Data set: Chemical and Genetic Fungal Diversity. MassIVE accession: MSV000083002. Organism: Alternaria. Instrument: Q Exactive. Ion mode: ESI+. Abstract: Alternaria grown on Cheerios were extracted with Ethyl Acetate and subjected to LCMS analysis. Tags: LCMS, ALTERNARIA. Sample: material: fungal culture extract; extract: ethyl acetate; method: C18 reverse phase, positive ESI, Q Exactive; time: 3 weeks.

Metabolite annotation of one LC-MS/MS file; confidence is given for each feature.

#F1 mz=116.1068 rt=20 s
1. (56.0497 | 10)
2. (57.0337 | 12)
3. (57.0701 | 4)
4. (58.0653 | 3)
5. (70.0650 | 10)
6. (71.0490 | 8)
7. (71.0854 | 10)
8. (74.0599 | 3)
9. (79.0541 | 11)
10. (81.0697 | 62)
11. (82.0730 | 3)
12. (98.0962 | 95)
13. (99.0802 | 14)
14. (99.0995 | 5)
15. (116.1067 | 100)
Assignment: Ion formula C6H14NO+; adduct and structure open.
Fragment ions: 56.0497 C3H6N+; 57.0337 C3H5O+; 57.0701 C4H9+; 70.0650 C4H8N+; 71.0490 C4H7O+; 71.0854 C5H11+; 81.0697 C6H9+; 98.0962 C6H12N+; 99.0802 C6H11O+; 116.1067 C6H14NO+ precursor

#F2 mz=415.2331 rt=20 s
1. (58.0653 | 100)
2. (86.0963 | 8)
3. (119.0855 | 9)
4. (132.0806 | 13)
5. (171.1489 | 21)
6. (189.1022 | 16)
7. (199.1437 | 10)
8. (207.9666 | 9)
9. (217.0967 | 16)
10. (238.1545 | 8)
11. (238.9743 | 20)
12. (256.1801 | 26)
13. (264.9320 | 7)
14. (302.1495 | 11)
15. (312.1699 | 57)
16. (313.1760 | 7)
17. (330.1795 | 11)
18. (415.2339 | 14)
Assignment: Formula C22H30N4O4, ion [M+H]+. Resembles Tentoxin (CC(C)CC1NC(=O)C(C)N(C)C(=O)CNC(=O)C(=Cc2ccccc2)N(C)C1=O) but not peak for peak; possibly an isomer.
Fragment ions: 58.0653 C3H8N+; 86.0963 C5H12N+; 132.0806 C9H10N+; 171.1489 C9H19N2O+; 189.1022 C11H13N2O+; 199.1437 C10H19N2O2+; 217.0967 C12H13N2O2+; 238.1545 C12H20N3O2+; 256.1801 C16H22N3+; 302.1495 C16H20N3O3+; 312.1699 C18H22N3O2+; 330.1795 C18H24N3O3+; 415.2339 C22H31N4O4+ precursor

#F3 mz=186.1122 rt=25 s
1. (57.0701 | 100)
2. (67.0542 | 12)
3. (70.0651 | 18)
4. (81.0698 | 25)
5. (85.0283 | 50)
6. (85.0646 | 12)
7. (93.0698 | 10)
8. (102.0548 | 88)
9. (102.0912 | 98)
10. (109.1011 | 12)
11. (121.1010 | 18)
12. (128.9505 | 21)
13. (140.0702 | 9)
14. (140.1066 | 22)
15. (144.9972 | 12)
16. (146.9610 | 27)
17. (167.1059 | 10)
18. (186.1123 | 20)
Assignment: Ion formula C9H16NO3+; adduct and structure open.
Fragment ions: 57.0701 C4H9+; 67.0542 C5H7+; 70.0651 C4H8N+; 81.0698 C6H9+; 85.0283 C4H5O2+; 85.0646 C5H9O+; 93.0698 C7H9+; 102.0548 C4H8NO2+; 102.0912 C5H12NO+; 109.1011 C8H13+; 140.0702 C7H10NO2+; 140.1066 C8H14NO+; 186.1123 C9H16NO3+ precursor

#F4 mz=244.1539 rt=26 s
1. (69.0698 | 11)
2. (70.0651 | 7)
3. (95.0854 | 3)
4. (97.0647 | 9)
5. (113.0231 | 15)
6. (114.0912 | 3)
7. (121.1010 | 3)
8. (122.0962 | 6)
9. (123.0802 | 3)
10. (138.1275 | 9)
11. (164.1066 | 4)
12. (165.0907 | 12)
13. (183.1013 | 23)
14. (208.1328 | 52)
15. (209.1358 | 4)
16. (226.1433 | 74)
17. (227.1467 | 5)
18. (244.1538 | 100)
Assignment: Ion formula C12H22NO4+; adduct and structure open.
Fragment ions: 69.0698 C5H9+; 70.0651 C4H8N+; 97.0647 C6H9O+; 113.0231 C5H5O3+; 114.0912 C6H12NO+; 122.0962 C8H12N+; 123.0802 C8H11O+; 138.1275 C9H16N+; 164.1066 C10H14NO+; 165.0907 C10H13O2+; 183.1013 C10H15O3+; 208.1328 C12H18NO2+; 226.1433 C12H20NO3+; 244.1538 C12H22NO4+ precursor

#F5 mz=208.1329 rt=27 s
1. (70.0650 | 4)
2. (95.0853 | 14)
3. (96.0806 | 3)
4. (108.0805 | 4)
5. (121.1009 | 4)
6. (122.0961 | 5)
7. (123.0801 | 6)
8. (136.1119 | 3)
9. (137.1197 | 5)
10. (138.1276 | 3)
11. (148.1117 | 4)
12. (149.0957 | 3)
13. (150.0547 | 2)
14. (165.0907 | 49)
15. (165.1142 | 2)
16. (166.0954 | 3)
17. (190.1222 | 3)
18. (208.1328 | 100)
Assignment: Ion formula C12H18NO2+; adduct and structure open.
Fragment ions: 70.0650 C4H8N+; 95.0853 C7H11+; 96.0806 C6H10N+; 108.0805 C7H10N+; 121.1009 C9H13+; 122.0961 C8H12N+; 123.0801 C8H11O+; 136.1119 C9H14N+; 138.1276 C9H16N+; 148.1117 C10H14N+; 149.0957 C10H13O+; 150.0547 C8H8NO2+; 165.0907 C10H13O2+; 190.1222 C12H16NO+; 208.1328 C12H18NO2+ precursor

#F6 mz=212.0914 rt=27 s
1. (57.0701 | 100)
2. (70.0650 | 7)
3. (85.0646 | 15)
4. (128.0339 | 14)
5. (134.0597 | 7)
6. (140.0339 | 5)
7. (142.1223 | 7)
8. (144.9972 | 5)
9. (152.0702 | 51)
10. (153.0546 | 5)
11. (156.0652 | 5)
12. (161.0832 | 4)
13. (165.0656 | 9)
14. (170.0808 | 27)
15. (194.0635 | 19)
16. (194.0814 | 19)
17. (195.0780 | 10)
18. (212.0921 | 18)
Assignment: Ion formula C10H14NO4+; adduct and structure open.
Fragment ions: 57.0701 C4H9+; 70.0650 C4H8N+; 85.0646 C5H9O+; 128.0339 C5H6NO3+; 134.0597 C8H8NO+; 140.0339 C6H6NO3+; 152.0702 C8H10NO2+; 153.0546 C8H9O3+; 156.0652 C7H10NO3+; 170.0808 C8H12NO3+; 194.0814 C10H12NO3+; 212.0921 C10H14NO4+ precursor

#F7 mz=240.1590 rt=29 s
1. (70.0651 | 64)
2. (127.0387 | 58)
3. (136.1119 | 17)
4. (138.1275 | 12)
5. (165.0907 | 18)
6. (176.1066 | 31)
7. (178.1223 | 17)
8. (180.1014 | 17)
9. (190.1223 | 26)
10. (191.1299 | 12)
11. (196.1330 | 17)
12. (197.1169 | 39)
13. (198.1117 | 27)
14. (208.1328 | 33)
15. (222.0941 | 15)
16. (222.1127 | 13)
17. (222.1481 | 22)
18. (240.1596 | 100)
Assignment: Ion formula C13H22NO3+; adduct and structure open.
Fragment ions: 70.0651 C4H8N+; 127.0387 C6H7O3+; 136.1119 C9H14N+; 138.1275 C9H16N+; 165.0907 C10H13O2+; 176.1066 C11H14NO+; 178.1223 C11H16NO+; 180.1014 C10H14NO2+; 190.1223 C12H16NO+; 191.1299 C12H17NO+•; 196.1330 C11H18NO2+; 197.1169 C11H17O3+; 198.1117 C10H16NO3+; 208.1328 C12H18NO2+; 222.1481 C13H20NO2+; 240.1596 C13H22NO3+ precursor

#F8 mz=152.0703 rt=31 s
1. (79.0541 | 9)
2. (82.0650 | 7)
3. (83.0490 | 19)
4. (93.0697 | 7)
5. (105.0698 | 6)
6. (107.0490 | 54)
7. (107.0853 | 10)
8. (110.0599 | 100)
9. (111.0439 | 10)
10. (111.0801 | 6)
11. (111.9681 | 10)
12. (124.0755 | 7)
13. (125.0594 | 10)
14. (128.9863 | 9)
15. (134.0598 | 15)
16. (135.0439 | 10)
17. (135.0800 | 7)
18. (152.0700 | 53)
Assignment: Ion formula C8H10NO2+; adduct and structure open.
Fragment ions: 79.0541 C6H7+; 82.0650 C5H8N+; 83.0490 C5H7O+; 93.0697 C7H9+; 107.0490 C7H7O+; 110.0599 C6H8NO+; 111.0439 C6H7O2+; 124.0755 C7H10NO+; 125.0594 C7H9O2+; 134.0598 C8H8NO+; 135.0439 C8H7O2+; 152.0700 C8H10NO2+ precursor

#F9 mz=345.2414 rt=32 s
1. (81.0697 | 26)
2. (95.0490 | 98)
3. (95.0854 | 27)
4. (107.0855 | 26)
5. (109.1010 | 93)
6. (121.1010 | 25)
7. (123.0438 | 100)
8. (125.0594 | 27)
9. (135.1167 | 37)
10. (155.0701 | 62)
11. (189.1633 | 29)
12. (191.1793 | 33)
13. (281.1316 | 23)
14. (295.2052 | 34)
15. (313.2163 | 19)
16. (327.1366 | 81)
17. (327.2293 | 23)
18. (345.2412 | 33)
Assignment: Ion formula C22H33O3+; adduct and structure open.
Fragment ions: 81.0697 C6H9+; 95.0490 C6H7O+; 95.0854 C7H11+; 107.0855 C8H11+; 109.1010 C8H13+; 121.1010 C9H13+; 123.0438 C7H7O2+; 125.0594 C7H9O2+; 135.1167 C10H15+; 155.0701 C8H11O3+; 189.1633 C14H21+; 191.1793 C14H23+; 295.2052 C21H27O+; 313.2163 C21H29O2+; 345.2412 C22H33O3+ precursor

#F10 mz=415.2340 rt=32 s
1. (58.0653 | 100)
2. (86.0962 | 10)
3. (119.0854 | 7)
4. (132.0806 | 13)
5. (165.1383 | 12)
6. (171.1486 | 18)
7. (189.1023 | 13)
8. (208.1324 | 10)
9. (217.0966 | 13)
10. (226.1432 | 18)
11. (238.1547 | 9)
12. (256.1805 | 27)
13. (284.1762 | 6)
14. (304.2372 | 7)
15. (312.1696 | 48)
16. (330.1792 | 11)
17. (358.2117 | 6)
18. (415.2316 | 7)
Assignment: Formula C22H30N4O4, ion [M+H]+. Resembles Tentoxin (CC(C)CC1NC(=O)C(C)N(C)C(=O)CNC(=O)C(=Cc2ccccc2)N(C)C1=O) but not peak for peak; possibly an isomer.
Fragment ions: 58.0653 C3H8N+; 86.0962 C5H12N+; 132.0806 C9H10N+; 171.1486 C9H19N2O+; 189.1023 C11H13N2O+; 217.0966 C12H13N2O2+; 238.1547 C12H20N3O2+; 256.1805 C16H22N3+; 312.1696 C18H22N3O2+; 358.2117 C20H28N3O3+; 415.2316 C22H31N4O4+ precursor

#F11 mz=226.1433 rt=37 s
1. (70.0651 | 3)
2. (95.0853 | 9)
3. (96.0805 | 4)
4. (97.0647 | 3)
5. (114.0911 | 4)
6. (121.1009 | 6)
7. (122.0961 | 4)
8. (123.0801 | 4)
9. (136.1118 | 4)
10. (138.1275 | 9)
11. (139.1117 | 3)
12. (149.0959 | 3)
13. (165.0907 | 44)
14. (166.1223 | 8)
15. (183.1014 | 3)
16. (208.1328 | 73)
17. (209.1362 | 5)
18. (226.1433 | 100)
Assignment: Ion formula C12H20NO3+; adduct and structure open.
Fragment ions: 95.0853 C7H11+; 96.0805 C6H10N+; 114.0911 C6H12NO+; 121.1009 C9H13+; 122.0961 C8H12N+; 123.0801 C8H11O+; 136.1118 C9H14N+; 138.1275 C9H16N+; 165.0907 C10H13O2+; 166.1223 C10H16NO+; 183.1014 C10H15O3+; 208.1328 C12H18NO2+; 226.1433 C12H20NO3+ precursor

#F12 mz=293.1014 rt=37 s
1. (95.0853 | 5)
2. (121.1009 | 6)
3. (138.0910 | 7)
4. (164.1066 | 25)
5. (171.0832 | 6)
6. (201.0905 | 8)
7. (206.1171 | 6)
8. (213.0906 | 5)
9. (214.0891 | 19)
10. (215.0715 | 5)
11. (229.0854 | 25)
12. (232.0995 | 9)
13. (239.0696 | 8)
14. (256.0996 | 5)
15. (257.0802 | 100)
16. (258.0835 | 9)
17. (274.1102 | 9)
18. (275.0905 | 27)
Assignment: Level 3: C15H16O6 | [M+H]+ | Altenuene or isomer | COc1cc(O)c2c(c1)C1=CC(O)C(O)CC1(C)OC2=O.
Fragment ions: 201.0905 C13H13O2+; 213.0906 C14H13O2+; 229.0854 C14H13O3+; 239.0696 C15H11O3+; 257.0802 C15H13O4+; 275.0905 C15H15O5+

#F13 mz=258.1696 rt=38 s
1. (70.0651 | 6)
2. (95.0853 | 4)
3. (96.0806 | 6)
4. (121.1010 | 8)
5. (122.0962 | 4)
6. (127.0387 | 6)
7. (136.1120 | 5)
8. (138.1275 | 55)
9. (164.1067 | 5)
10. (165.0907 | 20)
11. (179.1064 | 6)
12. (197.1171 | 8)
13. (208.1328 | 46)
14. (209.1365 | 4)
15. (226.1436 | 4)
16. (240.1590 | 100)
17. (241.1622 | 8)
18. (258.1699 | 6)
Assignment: Ion formula C13H24NO4+; adduct and structure open.
Fragment ions: 70.0651 C4H8N+; 95.0853 C7H11+; 96.0806 C6H10N+; 121.1010 C9H13+; 122.0962 C8H12N+; 127.0387 C6H7O3+; 136.1120 C9H14N+; 138.1275 C9H16N+; 164.1067 C10H14NO+; 165.0907 C10H13O2+; 179.1064 C11H15O2+; 197.1171 C11H17O3+; 208.1328 C12H18NO2+; 240.1590 C13H22NO3+; 258.1699 C13H24NO4+ precursor

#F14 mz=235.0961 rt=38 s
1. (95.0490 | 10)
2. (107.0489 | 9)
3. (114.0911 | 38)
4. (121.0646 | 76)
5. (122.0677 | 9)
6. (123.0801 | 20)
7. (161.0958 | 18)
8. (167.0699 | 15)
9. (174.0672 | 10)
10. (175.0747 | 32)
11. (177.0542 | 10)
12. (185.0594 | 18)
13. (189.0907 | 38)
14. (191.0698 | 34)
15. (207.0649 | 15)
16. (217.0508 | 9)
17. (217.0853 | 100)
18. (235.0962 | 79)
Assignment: C13H15O4+; most likely C13H14O4 as [M+H]+. No structure assigned.
Fragment ions: 95.0490 C6H7O+; 107.0489 C7H7O+; 121.0646 C8H9O+; 123.0801 C8H11O+; 161.0958 C11H13O+; 167.0699 C9H11O3+; 174.0672 C11H10O2+•; 175.0747 C11H11O2+; 177.0542 C10H9O3+; 185.0594 C12H9O2+; 189.0907 C12H13O2+; 191.0698 C11H11O3+; 207.0649 C11H11O4+; 217.0853 C13H13O3+; 235.0962 C13H15O4+ precursor

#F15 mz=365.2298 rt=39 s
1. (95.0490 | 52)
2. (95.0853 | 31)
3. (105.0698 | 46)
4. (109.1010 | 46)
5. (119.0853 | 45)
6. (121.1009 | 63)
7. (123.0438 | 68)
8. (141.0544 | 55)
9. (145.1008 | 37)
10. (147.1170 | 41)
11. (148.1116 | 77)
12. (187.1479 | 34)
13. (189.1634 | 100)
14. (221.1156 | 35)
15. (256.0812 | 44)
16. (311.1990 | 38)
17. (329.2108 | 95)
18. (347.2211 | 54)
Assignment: C21H33O5+; most likely C21H32O5 as [M+H]+. No structure assigned.
Fragment ions: 95.0490 C6H7O+; 95.0853 C7H11+; 105.0698 C8H9+; 109.1010 C8H13+; 119.0853 C9H11+; 121.1009 C9H13+; 123.0438 C7H7O2+; 141.0544 C7H9O3+; 145.1008 C11H13+; 147.1170 C11H15+; 187.1479 C14H19+; 189.1634 C14H21+; 311.1990 C21H27O2+; 329.2108 C21H29O3+; 347.2211 C21H31O4+

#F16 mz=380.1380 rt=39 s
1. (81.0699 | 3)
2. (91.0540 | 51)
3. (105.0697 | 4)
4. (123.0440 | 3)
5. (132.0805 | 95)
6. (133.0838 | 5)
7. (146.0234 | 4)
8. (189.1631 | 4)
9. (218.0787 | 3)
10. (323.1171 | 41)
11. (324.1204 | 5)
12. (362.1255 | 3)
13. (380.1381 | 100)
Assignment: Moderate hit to Benzomalvin B, O=C1c2ccccc2-n2c(nc3ccccc3c2=O)C(=Cc2ccccc2)N1C; C24H17N3O2 as [M+H]+. The formula is firmer than the structure.
Fragment ions: 91.0540 C7H7+; 105.0697 C8H9+; 132.0805 C9H10N+; 323.1171 C22H15N2O+; 380.1381 C24H18N3O2+ precursor

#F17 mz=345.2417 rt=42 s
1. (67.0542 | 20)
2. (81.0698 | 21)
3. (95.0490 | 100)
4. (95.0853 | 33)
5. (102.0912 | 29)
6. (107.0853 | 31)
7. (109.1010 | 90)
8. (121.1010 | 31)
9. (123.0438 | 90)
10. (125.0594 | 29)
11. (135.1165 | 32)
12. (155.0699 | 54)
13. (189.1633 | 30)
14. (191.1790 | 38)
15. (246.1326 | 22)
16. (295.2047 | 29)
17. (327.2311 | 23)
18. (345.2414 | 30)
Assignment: Ion formula C22H33O3+; adduct and structure open.
Fragment ions: 67.0542 C5H7+; 81.0698 C6H9+; 95.0490 C6H7O+; 95.0853 C7H11+; 107.0853 C8H11+; 109.1010 C8H13+; 121.1010 C9H13+; 123.0438 C7H7O2+; 125.0594 C7H9O2+; 135.1165 C10H15+; 155.0699 C8H11O3+; 189.1633 C14H21+; 191.1790 C14H23+; 295.2047 C21H27O+; 327.2311 C22H31O2+; 345.2414 C22H33O3+ precursor

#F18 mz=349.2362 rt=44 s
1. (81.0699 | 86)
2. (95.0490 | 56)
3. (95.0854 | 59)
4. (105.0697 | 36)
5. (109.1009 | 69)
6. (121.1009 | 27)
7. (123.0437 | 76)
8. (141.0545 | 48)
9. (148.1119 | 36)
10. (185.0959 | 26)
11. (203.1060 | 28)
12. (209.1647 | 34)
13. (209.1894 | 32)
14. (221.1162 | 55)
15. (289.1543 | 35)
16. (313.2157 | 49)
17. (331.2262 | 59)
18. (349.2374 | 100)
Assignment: Ion formula C21H33O4+; adduct and structure open.
Fragment ions: 81.0699 C6H9+; 95.0490 C6H7O+; 95.0854 C7H11+; 105.0697 C8H9+; 109.1009 C8H13+; 121.1009 C9H13+; 123.0437 C7H7O2+; 141.0545 C7H9O3+; 185.0959 C13H13O+; 203.1060 C13H15O2+; 209.1894 C14H25O+; 221.1162 C13H17O3+; 313.2157 C21H29O2+; 331.2262 C21H31O3+; 349.2374 C21H33O4+ precursor

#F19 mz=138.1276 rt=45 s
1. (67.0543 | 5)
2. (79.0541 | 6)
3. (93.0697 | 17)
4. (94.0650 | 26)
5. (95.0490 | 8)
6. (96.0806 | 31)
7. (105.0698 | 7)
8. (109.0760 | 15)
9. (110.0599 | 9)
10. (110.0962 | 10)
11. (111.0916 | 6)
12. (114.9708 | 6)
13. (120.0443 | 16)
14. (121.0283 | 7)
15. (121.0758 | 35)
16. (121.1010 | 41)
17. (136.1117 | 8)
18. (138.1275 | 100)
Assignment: Ion formula C9H16N+; adduct and structure open.
Fragment ions: 67.0543 C5H7+; 79.0541 C6H7+; 93.0697 C7H9+; 94.0650 C6H8N+; 96.0806 C6H10N+; 110.0962 C7H12N+; 121.1010 C9H13+; 138.1275 C9H16N+ precursor

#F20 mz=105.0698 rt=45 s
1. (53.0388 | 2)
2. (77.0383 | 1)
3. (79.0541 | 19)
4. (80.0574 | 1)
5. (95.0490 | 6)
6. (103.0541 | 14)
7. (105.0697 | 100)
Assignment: Ion formula C8H9+; adduct and structure open.
Fragment ions: 53.0388 C4H5+; 79.0541 C6H7+; 105.0697 C8H9+ precursor

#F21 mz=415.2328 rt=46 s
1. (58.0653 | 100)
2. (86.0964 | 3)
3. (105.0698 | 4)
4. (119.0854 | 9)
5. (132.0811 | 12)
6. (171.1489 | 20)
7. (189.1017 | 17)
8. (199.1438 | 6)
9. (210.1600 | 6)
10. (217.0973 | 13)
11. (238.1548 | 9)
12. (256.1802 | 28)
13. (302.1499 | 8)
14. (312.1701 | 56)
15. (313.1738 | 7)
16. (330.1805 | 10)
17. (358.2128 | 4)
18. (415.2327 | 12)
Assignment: [M+H]+ of Tentoxin (C22H30N4O4); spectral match. CC(C)CC1NC(=O)C(C)N(C)C(=O)CNC(=O)C(=Cc2ccccc2)N(C)C1=O Stereochemistry is not determined.
Fragment ions: 58.0653 C3H8N+; 86.0964 C5H12N+; 132.0811 C9H10N+; 171.1489 C9H19N2O+; 189.1017 C11H13N2O+; 199.1438 C10H19N2O2+; 210.1600 C11H20N3O+; 217.0973 C12H13N2O2+; 238.1548 C12H20N3O2+; 256.1802 C16H22N3+; 302.1499 C16H20N3O3+; 312.1701 C18H22N3O2+; 330.1805 C18H24N3O3+; 415.2327 C22H31N4O4+ precursor

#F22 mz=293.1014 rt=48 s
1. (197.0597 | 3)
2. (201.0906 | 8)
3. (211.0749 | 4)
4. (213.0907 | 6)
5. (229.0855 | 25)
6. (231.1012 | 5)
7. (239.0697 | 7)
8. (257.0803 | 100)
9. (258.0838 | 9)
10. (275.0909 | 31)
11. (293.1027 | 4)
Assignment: Neutral formula C15H16O6 ([M+H]+); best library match Altenuene, SMILES COc1cc(O)c2c(c1)C1=CC(O)C(O)CC1(C)OC2=O.
Fragment ions: 197.0597 C13H9O2+; 201.0906 C13H13O2+; 211.0749 C14H11O2+; 213.0907 C14H13O2+; 229.0855 C14H13O3+; 231.1012 C14H15O3+; 239.0697 C15H11O3+; 257.0803 C15H13O4+; 275.0909 C15H15O5+; 293.1027 C15H17O6+ precursor

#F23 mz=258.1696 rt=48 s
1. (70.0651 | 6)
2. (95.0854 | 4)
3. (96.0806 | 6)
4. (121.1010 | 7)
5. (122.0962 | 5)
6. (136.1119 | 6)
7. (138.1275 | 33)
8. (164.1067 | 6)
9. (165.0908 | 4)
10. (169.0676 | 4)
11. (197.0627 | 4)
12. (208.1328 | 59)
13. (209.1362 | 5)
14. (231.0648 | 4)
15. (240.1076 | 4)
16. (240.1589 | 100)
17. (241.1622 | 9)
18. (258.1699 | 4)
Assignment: Ion formula C13H24NO4+; adduct and structure open.
Fragment ions: 70.0651 C4H8N+; 96.0806 C6H10N+; 121.1010 C9H13+; 122.0962 C8H12N+; 136.1119 C9H14N+; 138.1275 C9H16N+; 164.1067 C10H14NO+; 208.1328 C12H18NO2+; 240.1589 C13H22NO3+; 258.1699 C13H24NO4+ precursor

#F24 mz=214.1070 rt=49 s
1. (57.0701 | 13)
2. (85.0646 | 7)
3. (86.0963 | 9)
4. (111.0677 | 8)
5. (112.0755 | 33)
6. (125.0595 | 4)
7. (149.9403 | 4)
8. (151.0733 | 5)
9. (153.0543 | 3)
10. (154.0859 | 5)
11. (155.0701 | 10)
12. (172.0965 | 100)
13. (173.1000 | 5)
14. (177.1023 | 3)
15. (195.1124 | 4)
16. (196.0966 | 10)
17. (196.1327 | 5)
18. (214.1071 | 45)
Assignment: Ion formula C10H16NO4+; adduct and structure open.
Fragment ions: 57.0701 C4H9+; 85.0646 C5H9O+; 86.0963 C5H12N+; 112.0755 C6H10NO+; 125.0595 C7H9O2+; 154.0859 C8H12NO2+; 155.0701 C8H11O3+; 172.0965 C8H14NO3+; 196.0966 C10H14NO3+; 214.1071 C10H16NO4+ precursor

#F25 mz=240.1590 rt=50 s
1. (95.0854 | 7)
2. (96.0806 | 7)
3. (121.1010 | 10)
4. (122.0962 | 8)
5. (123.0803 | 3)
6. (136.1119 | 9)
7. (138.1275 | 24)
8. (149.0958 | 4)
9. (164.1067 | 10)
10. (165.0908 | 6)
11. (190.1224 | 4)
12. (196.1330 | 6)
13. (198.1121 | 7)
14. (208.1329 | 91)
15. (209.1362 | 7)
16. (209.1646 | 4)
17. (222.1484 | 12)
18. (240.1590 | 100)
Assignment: Ion formula C13H22NO3+; adduct and structure open.
Fragment ions: 95.0854 C7H11+; 96.0806 C6H10N+; 121.1010 C9H13+; 122.0962 C8H12N+; 136.1119 C9H14N+; 138.1275 C9H16N+; 149.0958 C10H13O+; 164.1067 C10H14NO+; 165.0908 C10H13O2+; 190.1224 C12H16NO+; 196.1330 C11H18NO2+; 198.1121 C10H16NO3+; 208.1329 C12H18NO2+; 222.1484 C13H20NO2+; 240.1590 C13H22NO3+ precursor

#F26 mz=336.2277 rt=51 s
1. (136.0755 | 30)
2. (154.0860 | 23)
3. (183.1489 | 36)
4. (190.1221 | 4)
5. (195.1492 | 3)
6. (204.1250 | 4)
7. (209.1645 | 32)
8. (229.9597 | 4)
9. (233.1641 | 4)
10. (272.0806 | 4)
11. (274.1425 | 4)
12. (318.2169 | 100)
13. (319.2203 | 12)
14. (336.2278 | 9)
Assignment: Best ion formula, uncertain: C18H30N3O3+.
Fragment ions: 136.0755 C8H10NO+; 154.0860 C8H12NO2+; 183.1489 C10H19N2O+; 190.1221 C12H16NO+; 209.1645 C12H21N2O+; 233.1641 C14H21N2O+; 318.2169 C18H28N3O2+; 336.2278 C18H30N3O3+ precursor

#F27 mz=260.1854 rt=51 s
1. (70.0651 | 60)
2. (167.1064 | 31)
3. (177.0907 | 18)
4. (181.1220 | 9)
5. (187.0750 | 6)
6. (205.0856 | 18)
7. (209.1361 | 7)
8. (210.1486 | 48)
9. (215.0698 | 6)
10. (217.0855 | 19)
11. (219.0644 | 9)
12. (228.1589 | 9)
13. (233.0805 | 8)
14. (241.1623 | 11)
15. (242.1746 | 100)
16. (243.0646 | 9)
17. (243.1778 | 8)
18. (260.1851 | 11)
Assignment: Ion formula C13H26NO4+; adduct and structure open.
Fragment ions: 70.0651 C4H8N+; 167.1064 C10H15O2+; 181.1220 C11H17O2+; 210.1486 C12H20NO2+; 228.1589 C12H22NO3+; 242.1746 C13H24NO3+; 260.1851 C13H26NO4+ precursor

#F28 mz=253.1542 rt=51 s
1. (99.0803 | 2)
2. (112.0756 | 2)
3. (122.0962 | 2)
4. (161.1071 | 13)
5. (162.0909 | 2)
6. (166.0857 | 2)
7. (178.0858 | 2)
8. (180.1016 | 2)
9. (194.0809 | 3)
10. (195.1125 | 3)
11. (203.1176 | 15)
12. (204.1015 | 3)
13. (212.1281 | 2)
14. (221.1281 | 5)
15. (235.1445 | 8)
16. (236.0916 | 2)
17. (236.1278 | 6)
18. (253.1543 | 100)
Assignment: Ion formula C13H21N2O3+; adduct and structure open.
Fragment ions: 99.0803 C6H11O+; 112.0756 C6H10NO+; 122.0962 C8H12N+; 161.1071 C10H13N2+; 162.0909 C10H12NO+; 166.0857 C9H12NO2+; 178.0858 C10H12NO2+; 180.1016 C10H14NO2+; 194.0809 C10H12NO3+; 195.1125 C10H15N2O2+; 203.1176 C12H15N2O+; 204.1015 C12H14NO2+; 212.1281 C11H18NO3+; 221.1281 C12H17N2O2+; 235.1445 C13H19N2O2+; 236.1278 C13H18NO3+; 253.1543 C13H21N2O3+ precursor

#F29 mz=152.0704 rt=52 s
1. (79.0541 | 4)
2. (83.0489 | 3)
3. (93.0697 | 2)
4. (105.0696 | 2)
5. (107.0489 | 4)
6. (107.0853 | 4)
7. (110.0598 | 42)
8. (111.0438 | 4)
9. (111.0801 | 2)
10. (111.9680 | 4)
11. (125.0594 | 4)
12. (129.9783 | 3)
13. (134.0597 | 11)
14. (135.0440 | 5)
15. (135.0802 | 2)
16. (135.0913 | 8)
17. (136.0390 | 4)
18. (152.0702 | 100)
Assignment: Ion formula C8H10NO2+; adduct and structure open.
Fragment ions: 79.0541 C6H7+; 83.0489 C5H7O+; 93.0697 C7H9+; 107.0489 C7H7O+; 110.0598 C6H8NO+; 111.0438 C6H7O2+; 125.0594 C7H9O2+; 134.0597 C8H8NO+; 135.0440 C8H7O2+; 136.0390 C7H6NO2+; 152.0702 C8H10NO2+ precursor
